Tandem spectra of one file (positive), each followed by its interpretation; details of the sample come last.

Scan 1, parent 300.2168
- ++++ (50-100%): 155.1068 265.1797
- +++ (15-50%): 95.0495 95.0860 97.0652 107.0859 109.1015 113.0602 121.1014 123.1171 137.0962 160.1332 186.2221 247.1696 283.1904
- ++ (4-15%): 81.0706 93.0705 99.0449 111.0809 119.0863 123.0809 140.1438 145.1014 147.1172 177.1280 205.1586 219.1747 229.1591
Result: Composition C16H30NO4+; not identified further. Estimated probability 1.00. RT = 8.3 min.
Annotated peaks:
81.0706 C6H9+
93.0705 C7H9+
95.0495 C6H7O+
95.0860 C7H11+
97.0652 C6H9O+
99.0449 C5H7O2+
107.0859 C8H11+
109.1015 C8H13+
111.0809 C7H11O+
113.0602 C6H9O2+
119.0863 C9H11+
121.1014 C9H13+
123.0809 C8H11O+
123.1171 C9H15+
137.0962 C9H13O+
145.1014 C11H13+
147.1172 C11H15+
155.1068 C9H15O2+
160.1332 C8H18NO2+
186.2221 C12H28N+
205.1586 C14H21O+ loss of C2H9NO3
219.1747 C15H23O+ loss of CH7NO3
229.1591 C16H21O+ loss of H9NO3
247.1696 C16H23O2+ loss of 2 H2O + NH3
265.1797 C16H25O3+ loss of H2O + NH3
283.1904 C16H27O4+ loss of NH3

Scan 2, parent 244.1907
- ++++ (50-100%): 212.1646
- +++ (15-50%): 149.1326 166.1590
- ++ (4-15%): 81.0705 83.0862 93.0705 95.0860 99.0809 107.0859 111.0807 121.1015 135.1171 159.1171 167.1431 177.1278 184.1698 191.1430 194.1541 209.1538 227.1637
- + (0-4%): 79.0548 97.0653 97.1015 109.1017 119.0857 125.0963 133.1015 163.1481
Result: Likely formula C13H25NO3 ([M+H]+, ion C13H26NO3+). Likely class: Fatty Acyls. Estimated probability 0.99. RT = 8.3 min.
Annotated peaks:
81.0705 C6H9+
83.0862 C6H11+
93.0705 C7H9+
95.0860 C7H11+
99.0809 C6H11O+
107.0859 C8H11+
111.0807 C7H11O+
121.1015 C9H13+
135.1171 C10H15+
149.1326 C11H17+ loss of C2H9NO3
159.1171 C12H15+ loss of CH11NO3
166.1590 C11H20N+ loss of C2H6O3
167.1431 C11H19O+ loss of C2H7NO2
177.1278 C12H17O+ loss of CH9NO2
184.1698 C11H22NO+ loss of C2H4O2
191.1430 C13H19O+ loss of 2 H2O + NH3
194.1541 C12H20NO+ loss of CH6O2
209.1538 C13H21O2+ loss of H2O + NH3
212.1646 C12H22NO2+ loss of CH4O
227.1637 C13H23O3+ loss of NH3

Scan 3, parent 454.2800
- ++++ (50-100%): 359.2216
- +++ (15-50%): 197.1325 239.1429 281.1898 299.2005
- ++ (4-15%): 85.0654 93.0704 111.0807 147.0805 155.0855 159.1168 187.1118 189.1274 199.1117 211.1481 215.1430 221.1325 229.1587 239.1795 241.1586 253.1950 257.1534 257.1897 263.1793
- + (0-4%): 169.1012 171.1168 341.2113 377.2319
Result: Likely formula C24H36O7 ([M+NH4]+, ion C24H40NO7+). Estimated probability 0.99. RT = 8.3 min.
Annotated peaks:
85.0654 C5H9O+
93.0704 C7H9+
111.0807 C7H11O+
147.0805 C10H11O+
155.0855 C12H11+
159.1168 C12H15+
187.1118 C13H15O+
189.1274 C13H17O+
197.1325 C15H17+
199.1117 C14H15O+
211.1481 C16H19+
215.1430 C15H19O+
221.1325 C17H17+
229.1587 C16H21O+
239.1429 C17H19O+
239.1795 C18H23+
241.1586 C17H21O+
257.1897 C18H25O+
359.2216 C22H31O4+ loss of C2H9NO3

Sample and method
Source given for the study: environmental samples
Instrument: Q Exactive
Preparation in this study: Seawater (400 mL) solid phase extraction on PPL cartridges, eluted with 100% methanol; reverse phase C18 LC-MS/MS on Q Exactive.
Sample: material: seawater dissolved organic matter; method: C18 reverse phase, Q Exactive; depth (m): 10; setting: nearshore; extract: solid phase extraction (PPL), methanol elution
Study: DOM samples from Aruba 2019
Tags: dissolved organic matter
